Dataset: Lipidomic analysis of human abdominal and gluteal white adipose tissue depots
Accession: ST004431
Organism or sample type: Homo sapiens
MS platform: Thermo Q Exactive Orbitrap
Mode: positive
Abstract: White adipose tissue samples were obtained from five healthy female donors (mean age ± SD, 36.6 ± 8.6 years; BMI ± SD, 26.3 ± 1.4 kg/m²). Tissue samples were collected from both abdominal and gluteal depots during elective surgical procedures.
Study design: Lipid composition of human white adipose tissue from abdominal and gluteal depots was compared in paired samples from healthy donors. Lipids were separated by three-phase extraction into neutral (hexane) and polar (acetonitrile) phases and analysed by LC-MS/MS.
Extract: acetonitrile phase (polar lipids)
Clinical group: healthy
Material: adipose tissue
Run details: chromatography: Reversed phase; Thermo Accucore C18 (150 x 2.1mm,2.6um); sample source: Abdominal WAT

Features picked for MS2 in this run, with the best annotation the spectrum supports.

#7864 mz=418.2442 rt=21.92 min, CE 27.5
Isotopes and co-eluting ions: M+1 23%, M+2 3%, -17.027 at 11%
101.060 7 C5H9O2+
111.044 12 C6H7O2+
129.055 41 C6H9O3+
147.065 25 C6H11O4+
171.102 8 C9H15O3+
183.102 28 C10H15O3+
189.113 5 C9H17O4+
201.112 100 C10H17O4+
255.159 8 C14H23O4+
401.217 6
Annotation: Composition C20H36NO8+; not identified further. (p = 1.00)

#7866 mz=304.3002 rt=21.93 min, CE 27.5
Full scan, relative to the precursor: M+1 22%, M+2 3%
58.066 8 C3H8N+
66.004 3
82.946 2
90.977 1
91.055 26 C7H7+
96.964 2
111.117 3 C8H15+
182.118 14
212.238 22 C14H30N+ (C7H8 lost)
304.300 100 precursor
Annotation: Benzododecinium, CCCCCCCCCCCC[N+](C)(C)Cc1ccccc1 or a close isomer (C21H38N, [M]+). Likely class: Benzene and substituted derivatives. (p = 0.99).
Possible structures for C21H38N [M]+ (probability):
0.99 Benzododecinium, CCCCCCCCCCCC[N+](C)(C)Cc1ccccc1
0.01 not listed

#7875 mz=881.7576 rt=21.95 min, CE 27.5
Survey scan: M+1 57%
69.071 5 C5H9+
81.071 6 C6H9+
83.086 6 C6H11+
95.086 9 C7H11+
109.102 5 C8H13+
577.520 22
599.502 25 C37H68NaO4+
603.536 12
625.518 14 C39H70NaO4+
881.758 100 precursor
Annotation: Likely formula C55H102O6 ([M+Na]+, ion C55H102NaO6+). Likely class: Glycerolipids. (p = 0.92)

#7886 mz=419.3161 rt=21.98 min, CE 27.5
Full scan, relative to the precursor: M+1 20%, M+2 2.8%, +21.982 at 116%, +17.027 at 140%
57.071 40 C4H9+
71.086 100 C5H11+
85.102 62 C6H13+
107.050 64 C7H7O+
129.055 22 C6H9O3+
147.066 19 C6H11O4+
149.024 73 C8H5O3+
201.112 41 C10H17O4+
202.116 37
209.081 16 C11H13O4+
Annotation: Likely formula C26H42O4 ([M+H]+, ion C26H43O4+). (p = 0.96).
Possible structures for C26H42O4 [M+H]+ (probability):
0.21 Diisononyl phthalate, CC(C)CCCCCCOC(=O)c1ccccc1C(=O)OCCCCCCC(C)C
0.07 Bis(3,5,5-trimethylhexyl) phthalate, CC(CCOC(=O)c1ccccc1C(=O)OCCC(C)CC(C)(C)C)CC(C)(C)C
0.05 Dinonyl phthalate, CCCCCCCCCOC(=O)c1ccccc1C(=O)OCCCCCCCCC
0.03 bis(4,6-dimethylheptyl) benzene-1,2-dicarboxylate, CC(C)CC(C)CCCOC(=O)c1ccccc1C(=O)OCCCC(C)CC(C)C
0.64 not listed

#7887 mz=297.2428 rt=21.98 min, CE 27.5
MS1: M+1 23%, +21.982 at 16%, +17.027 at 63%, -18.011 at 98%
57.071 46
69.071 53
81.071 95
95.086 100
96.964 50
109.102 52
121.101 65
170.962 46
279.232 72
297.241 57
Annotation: No confident match or formula.

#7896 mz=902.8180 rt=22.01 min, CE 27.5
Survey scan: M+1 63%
67.055 31 C5H7+
69.071 25 C5H9+
81.071 48 C6H9+
83.086 33 C6H11+
95.086 58 C7H11+
97.102 29 C7H13+
109.102 35 C8H13+
601.520 48 C39H69O4+
603.536 100 C39H71O4+
605.551 48 C39H73O4+
Annotation: Level 3: TG 54:3 | C57H104O6 | [M+NH4]+. Only the total of carbons and double bonds is known.

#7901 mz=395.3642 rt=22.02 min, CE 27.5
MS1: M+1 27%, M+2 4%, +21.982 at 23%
69.071 2
89.060 6
95.086 2
96.963 2
133.086 4
180.175 3 C12H22N+
195.123 2
197.202 42 C12H25N2+
377.353 63 C24H45N2O+ (H2O lost)
395.364 100 precursor
Annotation: Tentative composition C24H47N2O2+. (p = 0.78)

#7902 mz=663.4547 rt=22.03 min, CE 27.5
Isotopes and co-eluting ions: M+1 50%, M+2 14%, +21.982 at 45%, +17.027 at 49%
55.030 4
57.071 4
383.141 5 C22H24O4P+
439.204 33 C26H32O4P+
495.267 100 C30H40O4P+
499.262 4
551.330 32 C34H48O4P+
555.325 14
607.393 7 C38H56O4P+ (C4H8 lost)
611.387 7
Annotation: [M+H]+, C42H63O4P, CC(C)(C)c1ccc(OP(=O)(Oc2ccc(C(C)(C)C)cc2C(C)(C)C)Oc2ccc(C(C)(C)C)cc2C(C)(C)C)c(C(C)(C)C)c1, Tris(2,4-di-tert-butylphenyl)phosphate [level 2]. Class: Organic phosphoric acids and derivatives.

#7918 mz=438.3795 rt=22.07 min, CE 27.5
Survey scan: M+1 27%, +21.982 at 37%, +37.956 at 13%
80.949 53
89.060 100
90.977 43
96.964 22
107.967 35
133.086 98
149.118 16 C7H17O3+
158.964 23
216.923 25
239.150 41 C10H23O6+
Annotation: Likely formula C23H48O6 ([M+NH4]+, ion C23H52NO6+). Likely class: Organooxygen compounds. (p = 0.90).
Possible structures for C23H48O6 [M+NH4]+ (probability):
0.30 2-[2-[2-[2-(2-tridecoxyethoxy)ethoxy]ethoxy]ethoxy]ethanol, CCCCCCCCCCCCCOCCOCCOCCOCCOCCO
0.07 CCCCCCCCCCCC(C)OCCOCCOCCOCCOCCO (in silico)
0.63 not listed

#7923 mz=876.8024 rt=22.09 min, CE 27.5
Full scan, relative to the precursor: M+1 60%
71.086 41 C5H11+
81.071 57 C6H9+
83.086 41 C6H11+
95.086 78 C7H11+
97.102 32 C7H13+
109.102 45 C8H13+
575.505 51 C37H67O4+
577.520 100 C37H69O4+
579.536 40 C37H71O4+
603.536 89 C39H71O4+
Annotation: Lipid: TG 52:2 (C55H102O6, [M+NH4]+). Only the total of carbons and double bonds is known.

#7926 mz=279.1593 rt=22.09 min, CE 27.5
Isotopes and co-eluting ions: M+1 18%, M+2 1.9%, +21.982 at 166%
57.071 21 C4H9+
71.086 5 C5H11+
81.071 4 C6H9+
95.086 5 C7H11+
101.060 5 C5H9O2+
121.102 4
149.024 100 C8H5O3+
167.034 6 C8H7O4+
191.071 18 C11H11O3+ (C5H12O lost)
209.081 26 C11H13O4+ (C5H10 lost)
Annotation: Likely formula C16H22O4 ([M+H]+, ion C16H23O4+). (p = 0.97).
Possible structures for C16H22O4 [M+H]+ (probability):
0.06 2-O-pentan-2-yl 1-O-propyl benzene-1,2-dicarboxylate, CCCOC(=O)c1ccccc1C(=O)OC(C)CCC
0.04 Dibutyl phthalate, CCCCOC(=O)c1ccccc1C(=O)OCCCC
0.03 Diisobutyl phthalate, CC(C)COC(=O)c1ccccc1C(=O)OCC(C)C
0.87 not listed

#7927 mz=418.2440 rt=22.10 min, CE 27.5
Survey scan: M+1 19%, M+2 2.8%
55.055 6 C4H7+
101.060 8 C5H9O2+
111.045 14 C6H7O2+
129.055 44 C6H9O3+
147.065 28 C6H11O4+
171.102 9 C9H15O3+
183.102 32 C10H15O3+
201.112 100 C10H17O4+
255.160 8 C14H23O4+
401.218 8 C20H33O8+ (NH3 lost)
Annotation: Composition C20H36NO8+; not identified further. (p = 1.00)

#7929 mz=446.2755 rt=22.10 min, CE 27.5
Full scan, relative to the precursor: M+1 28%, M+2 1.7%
55.055 18 C4H7+
83.086 43 C6H11+
101.060 21 C5H9O2+
111.045 40 C6H7O2+
129.055 100 C6H9O3+
147.065 66 C6H11O4+
183.102 27 C10H15O3+
201.112 48 C10H17O4+
211.133 54 C12H19O3+
229.144 58 C12H21O4+
Annotation: Likely formula C22H36O8 ([M+NH4]+, ion C22H40NO8+). (p = 0.92).
Possible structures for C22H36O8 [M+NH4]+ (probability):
0.09 O=C1CCCCC(=O)OCCCCOC(=O)CCCCC(=O)OCCCCCCO1 (in silico)
0.04 CC1(C)COC(=O)CCCCC(=O)OCC(C)(C)COC(=O)CCCCC(=O)OC1
0.03 O=C1CCCCCCC(=O)OCCCCOC(=O)CCCCC(=O)OCCCCO1 (in silico)
0.84 not listed

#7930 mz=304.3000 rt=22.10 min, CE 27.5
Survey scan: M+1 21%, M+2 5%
58.066 8 C3H8N+
66.004 4
82.946 2
90.977 1
91.055 26 C7H7+
96.964 2
111.117 3 C8H15+
182.118 18
212.238 24 C14H30N+ (C7H8 lost)
304.300 100 precursor
Annotation: Benzododecinium, CCCCCCCCCCCC[N+](C)(C)Cc1ccccc1 or a close isomer (C21H38N, [M]+). Likely class: Benzene and substituted derivatives. (p = 0.99).
Possible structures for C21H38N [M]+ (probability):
0.99 Benzododecinium, CCCCCCCCCCCC[N+](C)(C)Cc1ccccc1
0.01 not listed

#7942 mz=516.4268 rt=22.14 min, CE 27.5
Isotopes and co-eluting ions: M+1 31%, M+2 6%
57.071 52 C4H9+
90.977 25
107.967 19
127.112 56 C8H15O+
145.123 25 C8H17O2+
155.143 22 C10H19O+
158.964 31
226.952 23
327.253 57 C19H35O4+
355.285 100 C21H39O4+
Annotation: Likely formula C29H54O6 ([M+NH4]+, ion C29H58NO6+). Likely class: Glycerolipids. (p = 0.97)

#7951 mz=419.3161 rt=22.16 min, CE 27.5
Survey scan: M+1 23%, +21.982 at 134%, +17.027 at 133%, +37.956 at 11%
57.071 42 C4H9+
71.086 100 C5H11+
85.102 45 C6H13+
96.965 22
107.050 57 C7H7O+
129.055 23 C6H9O3+
149.024 47 C8H5O3+
201.113 46 C10H17O4+
202.116 39
209.081 18 C11H13O4+
Annotation: Likely formula C26H42O4 ([M+H]+, ion C26H43O4+). (p = 0.95).
Possible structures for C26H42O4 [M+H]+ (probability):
0.21 Diisononyl phthalate, CC(C)CCCCCCOC(=O)c1ccccc1C(=O)OCCCCCCC(C)C
0.07 Bis(3,5,5-trimethylhexyl) phthalate, CC(CCOC(=O)c1ccccc1C(=O)OCCC(C)CC(C)(C)C)CC(C)(C)C
0.05 Dinonyl phthalate, CCCCCCCCCOC(=O)c1ccccc1C(=O)OCCCCCCCCC
0.03 bis(4,6-dimethylheptyl) benzene-1,2-dicarboxylate, CC(C)CC(C)CCCOC(=O)c1ccccc1C(=O)OCCCC(C)CC(C)C
0.64 not listed

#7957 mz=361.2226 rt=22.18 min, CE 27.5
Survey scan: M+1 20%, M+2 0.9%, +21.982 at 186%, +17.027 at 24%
57.071 4 C4H9+ from *CCCC
129.019 100 C5H5O4+
157.013 7 C6H5O5+
185.081 43 C9H13O4+
189.076 4
245.139 7
Annotation: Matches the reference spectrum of Tributyl citrate. Formula C18H32O7, ion [M+H]+, structure CCCCOC(=O)CC(O)(CC(=O)OCCCC)C(=O)OCCCC. Belongs to Organic acids and derivatives / Carboxylic acids and derivatives.

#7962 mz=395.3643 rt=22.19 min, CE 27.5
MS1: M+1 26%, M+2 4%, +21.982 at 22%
88.979 2
89.060 5
95.086 2
96.964 7
133.086 4
135.117 3 C10H15+
196.127 2
197.202 36 C12H25N2+
377.353 56 C24H45N2O+ (H2O lost)
395.364 100 precursor
Annotation: Tentative composition C24H47N2O2+. (p = 0.78)

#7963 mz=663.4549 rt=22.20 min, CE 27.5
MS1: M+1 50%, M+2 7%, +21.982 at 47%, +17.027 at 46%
55.030 5
57.071 5
96.963 3
383.141 4
439.204 32 C26H32O4P+
495.267 100 C30H40O4P+
551.330 31 C34H48O4P+
555.324 14
607.391 5
611.384 4
Annotation: [M+H]+, C42H63O4P, CC(C)(C)c1ccc(OP(=O)(Oc2ccc(C(C)(C)C)cc2C(C)(C)C)Oc2ccc(C(C)(C)C)cc2C(C)(C)C)c(C(C)(C)C)c1, Tris(2,4-di-tert-butylphenyl)phosphate [level 2]. Belongs to Organic acids and derivatives / Organic phosphoric acids and derivatives.

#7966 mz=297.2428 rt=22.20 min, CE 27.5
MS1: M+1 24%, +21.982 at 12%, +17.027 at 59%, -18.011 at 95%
57.071 50 C4H9+
71.086 54 C5H11+
81.071 100 C6H9+
95.086 98 C7H11+
107.086 46 C8H11+
109.102 64 C8H13+
121.102 59 C9H13+
135.117 41 C10H15+
279.233 63 C18H31O2+ (H2O lost)
297.240 50 precursor
Annotation: Composition C18H33O3+; not identified further. (p = 1.00)

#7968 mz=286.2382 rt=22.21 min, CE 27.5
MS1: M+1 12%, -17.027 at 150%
57.071 20 C4H9+
71.086 20 C5H11+
81.071 19 C6H9+
82.946 21
95.086 22 C7H11+
223.206 26 C15H27O+ (CH5NO2 lost)
226.180 19 C13H24NO2+ (C3H8O lost)
233.190 20 C16H25O+ (2 H2O + NH3 lost)
251.201 100 C16H27O2+ (H2O + NH3 lost)
269.212 25 C16H29O3+ (NH3 lost)
Annotation: Likely formula C16H28O3 ([M+NH4]+, ion C16H32NO3+). (p = 0.82)

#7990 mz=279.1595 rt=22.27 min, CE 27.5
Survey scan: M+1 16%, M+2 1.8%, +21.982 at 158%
57.071 17 C4H9+
71.086 5 C5H11+
81.071 4 C6H9+
95.086 5 C7H11+
101.060 5 C5H9O2+
107.086 4
149.024 100 C8H5O3+
167.034 7 C8H7O4+
191.071 20 C11H11O3+ (C5H12O lost)
209.081 28 C11H13O4+ (C5H10 lost)
Annotation: Likely formula C16H22O4 ([M+H]+, ion C16H23O4+). Likely class: Benzene and substituted derivatives. (p = 0.97).
Possible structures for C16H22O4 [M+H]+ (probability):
0.06 2-O-pentan-2-yl 1-O-propyl benzene-1,2-dicarboxylate, CCCOC(=O)c1ccccc1C(=O)OC(C)CCC
0.04 Dibutyl phthalate, CCCCOC(=O)c1ccccc1C(=O)OCCCC
0.03 Diisobutyl phthalate, CC(C)COC(=O)c1ccccc1C(=O)OCC(C)C
0.87 not listed

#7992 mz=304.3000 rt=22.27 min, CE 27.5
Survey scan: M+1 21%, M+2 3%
58.066 7 C3H8N+
59.050 1
82.066 1
82.946 1
91.055 28 C7H7+
107.967 1
111.117 3 C8H15+
182.118 15
212.238 23 C14H30N+ (C7H8 lost)
304.300 100 precursor
Annotation: Benzododecinium, CCCCCCCCCCCC[N+](C)(C)Cc1ccccc1 or a close isomer (C21H38N, [M]+). Likely class: Benzene and substituted derivatives. (p = 0.99).
Possible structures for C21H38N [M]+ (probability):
0.99 Benzododecinium, CCCCCCCCCCCC[N+](C)(C)Cc1ccccc1
0.01 not listed

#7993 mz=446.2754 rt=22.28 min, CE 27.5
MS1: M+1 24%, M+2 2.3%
83.086 48 C6H11+
111.045 45 C6H7O2+
129.055 100 C6H9O3+
147.065 75 C6H11O4+
171.102 19 C9H15O3+
183.102 31 C10H15O3+
201.113 59 C10H17O4+
211.133 61 C12H19O3+
229.144 67 C12H21O4+
271.191 20 C15H27O4+
Annotation: Likely formula C22H36O8 ([M+NH4]+, ion C22H40NO8+). (p = 0.92).
Possible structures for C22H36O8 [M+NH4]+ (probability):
0.09 O=C1CCCCC(=O)OCCCCOC(=O)CCCCC(=O)OCCCCCCO1 (in silico)
0.04 CC1(C)COC(=O)CCCCC(=O)OCC(C)(C)COC(=O)CCCCC(=O)OC1
0.03 O=C1CCCCCCC(=O)OCCCCOC(=O)CCCCC(=O)OCCCCO1 (in silico)
0.84 not listed

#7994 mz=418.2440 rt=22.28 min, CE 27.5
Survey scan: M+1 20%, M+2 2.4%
66.004 8
101.060 6 C5H9O2+
111.045 12 C6H7O2+
129.055 38 C6H9O3+
147.065 31 C6H11O4+
171.102 11 C9H15O3+
183.102 27 C10H15O3+
201.112 100 C10H17O4+
255.159 8 C14H23O4+
401.217 8
Annotation: Composition C20H36NO8+; not identified further. (p = 1.00)

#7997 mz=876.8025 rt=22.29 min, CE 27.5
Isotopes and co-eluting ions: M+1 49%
67.055 27 C5H7+
69.071 28 C5H9+
71.086 26 C5H11+
81.071 39 C6H9+
83.086 40 C6H11+
95.086 65 C7H11+
97.102 36 C7H13+
109.102 39 C8H13+
577.520 100 C37H69O4+
603.536 71 C39H71O4+
Annotation: Level 3: TG 52:2 | C55H102O6 | [M+NH4]+.

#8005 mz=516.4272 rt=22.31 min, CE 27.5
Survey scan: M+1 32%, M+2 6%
57.071 48 C4H9+
90.977 29
109.102 17 C8H13+
127.112 58 C8H15O+
145.123 23 C8H17O2+
155.143 23 C10H19O+
158.964 28
226.952 19
327.253 57 C19H35O4+
355.285 100 C21H39O4+
Annotation: Likely formula C29H54O6 ([M+NH4]+, ion C29H58NO6+). Likely class: Glycerolipids. (p = 0.98)

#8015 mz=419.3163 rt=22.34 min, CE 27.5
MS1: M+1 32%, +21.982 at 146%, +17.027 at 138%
57.071 51 C4H9+
71.086 100 C5H11+
85.102 51 C6H13+
107.050 64 C7H7O+
129.055 28 C6H9O3+
147.066 16 C6H11O4+
149.024 49 C8H5O3+
201.112 36 C10H17O4+
202.116 37
209.081 13 C11H13O4+
Annotation: Likely formula C26H42O4 ([M+H]+, ion C26H43O4+). (p = 0.96).
Possible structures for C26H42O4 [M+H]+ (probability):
0.21 Diisononyl phthalate, CC(C)CCCCCCOC(=O)c1ccccc1C(=O)OCCCCCCC(C)C
0.07 Bis(3,5,5-trimethylhexyl) phthalate, CC(CCOC(=O)c1ccccc1C(=O)OCCC(C)CC(C)(C)C)CC(C)(C)C
0.05 Dinonyl phthalate, CCCCCCCCCOC(=O)c1ccccc1C(=O)OCCCCCCCCC
0.03 bis(4,6-dimethylheptyl) benzene-1,2-dicarboxylate, CC(C)CC(C)CCCOC(=O)c1ccccc1C(=O)OCCCC(C)CC(C)C
0.64 not listed

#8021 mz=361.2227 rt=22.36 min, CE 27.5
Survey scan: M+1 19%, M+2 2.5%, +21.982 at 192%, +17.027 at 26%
57.071 3 C4H9+ from *CCCC
66.096 4
129.019 100 C5H5O4+
157.013 7 C6H5O5+
185.081 44 C9H13O4+
189.076 4
245.139 7
Annotation: [M+H]+, C18H32O7, CCCCOC(=O)CC(O)(CC(=O)OCCCC)C(=O)OCCCC, Tributyl citrate [level 2]. (Organic acids and derivatives / Carboxylic acids and derivatives)

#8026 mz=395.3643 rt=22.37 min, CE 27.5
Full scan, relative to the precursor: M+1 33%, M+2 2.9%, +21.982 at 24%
57.071 2
83.086 2
89.060 5
95.086 2
96.963 3
133.086 3
180.175 2
197.202 36 C12H25N2+
377.353 58 C24H45N2O+ (H2O lost)
395.364 100 precursor
Annotation: Tentative composition C24H47N2O2+. (p = 0.78)

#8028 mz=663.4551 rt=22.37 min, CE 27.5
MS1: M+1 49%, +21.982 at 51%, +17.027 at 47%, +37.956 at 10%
55.030 4
96.965 6
383.141 5
439.204 31 C26H32O4P+
495.267 100 C30H40O4P+
499.261 5
551.330 34 C34H48O4P+
555.325 15
607.392 7 C38H56O4P+ (C4H8 lost)
611.387 5
Annotation: Tris(2,4-di-tert-butylphenyl)phosphate, C42H63O4P, [M+H]+, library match (level 2). SMILES CC(C)(C)c1ccc(OP(=O)(Oc2ccc(C(C)(C)C)cc2C(C)(C)C)Oc2ccc(C(C)(C)C)cc2C(C)(C)C)c(C(C)(C)C)c1. (Organic acids and derivatives / Organic phosphoric acids and derivatives)

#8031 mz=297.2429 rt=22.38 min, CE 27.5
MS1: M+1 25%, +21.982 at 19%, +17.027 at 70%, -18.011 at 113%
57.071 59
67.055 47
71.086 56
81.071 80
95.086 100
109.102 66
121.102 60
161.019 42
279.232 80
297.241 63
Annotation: Unassigned.

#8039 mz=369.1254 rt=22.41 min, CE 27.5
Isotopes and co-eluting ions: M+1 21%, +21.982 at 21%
95.086 2
96.922 4
164.921 13
232.908 7
327.079 100 C18H16O4P+ (C3H6 lost)
369.126 3 precursor
Annotation: Likely formula C21H21O4P ([M+H]+, ion C21H22O4P+). (p = 0.97).
Possible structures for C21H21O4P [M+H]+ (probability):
0.24 2-Isopropylphenyl diphenyl phosphate, CC(C)c1ccccc1OP(=O)(Oc1ccccc1)Oc1ccccc1
0.07 diphenyl (4-propan-2-ylphenyl) phosphate, CC(C)c1ccc(OP(=O)(Oc2ccccc2)Oc2ccccc2)cc1
0.69 not listed

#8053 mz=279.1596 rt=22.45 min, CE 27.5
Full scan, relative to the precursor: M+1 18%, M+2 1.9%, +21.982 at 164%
57.071 20 C4H9+
71.086 4 C5H11+
81.071 4
87.045 5 C4H7O2+
95.086 4
101.060 5 C5H9O2+
149.024 100 C8H5O3+
167.034 6 C8H7O4+
191.071 19 C11H11O3+ (C5H12O lost)
209.081 26 C11H13O4+ (C5H10 lost)
Annotation: Likely formula C16H22O4 ([M+H]+, ion C16H23O4+). Likely class: Benzene and substituted derivatives. (p = 0.97).
Possible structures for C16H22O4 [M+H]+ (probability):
0.06 2-O-pentan-2-yl 1-O-propyl benzene-1,2-dicarboxylate, CCCOC(=O)c1ccccc1C(=O)OC(C)CCC
0.04 Dibutyl phthalate, CCCCOC(=O)c1ccccc1C(=O)OCCCC
0.03 Diisobutyl phthalate, CC(C)COC(=O)c1ccccc1C(=O)OCC(C)C
0.87 not listed

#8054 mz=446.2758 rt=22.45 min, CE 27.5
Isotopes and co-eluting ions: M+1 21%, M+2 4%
83.086 54 C6H11+
111.045 43 C6H7O2+
129.055 100 C6H9O3+
147.065 80 C6H11O4+
171.102 22 C9H15O3+
183.102 34 C10H15O3+
201.112 60 C10H17O4+
211.133 73 C12H19O3+
229.144 67 C12H21O4+
283.191 26 C16H27O4+
Annotation: Likely formula C22H36O8 ([M+NH4]+, ion C22H40NO8+). (p = 0.92).
Possible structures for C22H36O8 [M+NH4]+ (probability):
0.09 O=C1CCCCC(=O)OCCCCOC(=O)CCCCC(=O)OCCCCCCO1 (in silico)
0.04 CC1(C)COC(=O)CCCCC(=O)OCC(C)(C)COC(=O)CCCCC(=O)OC1
0.03 O=C1CCCCCCC(=O)OCCCCOC(=O)CCCCC(=O)OCCCCO1 (in silico)
0.84 not listed

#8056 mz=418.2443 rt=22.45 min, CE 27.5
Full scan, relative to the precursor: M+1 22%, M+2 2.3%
55.055 6 C4H7+
101.060 6 C5H9O2+
111.045 12 C6H7O2+
129.055 42 C6H9O3+
147.065 27 C6H11O4+
171.102 9 C9H15O3+
183.102 24 C10H15O3+
201.113 100 C10H17O4+
255.159 7 C14H23O4+
401.218 8 C20H33O8+ (NH3 lost)
Annotation: Composition C20H36NO8+; not identified further. (p = 1.00)

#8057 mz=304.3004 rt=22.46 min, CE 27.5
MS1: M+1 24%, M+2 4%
58.066 8 C3H8N+
66.003 2
66.005 2
69.071 1 C5H9+
82.946 2
91.055 28 C7H7+
111.117 3 C8H15+
182.118 16
212.238 27 C14H30N+ (C7H8 lost)
304.300 100 precursor
Annotation: Benzododecinium, CCCCCCCCCCCC[N+](C)(C)Cc1ccccc1 or a close isomer (C21H38N, [M]+). Likely class: Benzene and substituted derivatives. (p = 0.99).
Possible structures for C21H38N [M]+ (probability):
0.99 Benzododecinium, CCCCCCCCCCCC[N+](C)(C)Cc1ccccc1
0.01 not listed

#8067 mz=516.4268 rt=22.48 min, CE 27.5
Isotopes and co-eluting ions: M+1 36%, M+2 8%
57.071 58 C4H9+
90.977 30
107.967 21
127.112 67 C8H15O+
145.123 24 C8H17O2+
155.143 19 C10H19O+
158.964 30
226.952 19
327.253 54
355.285 100 C21H39O4+
Annotation: Likely formula C29H54O6 ([M+NH4]+, ion C29H58NO6+). (p = 0.97)
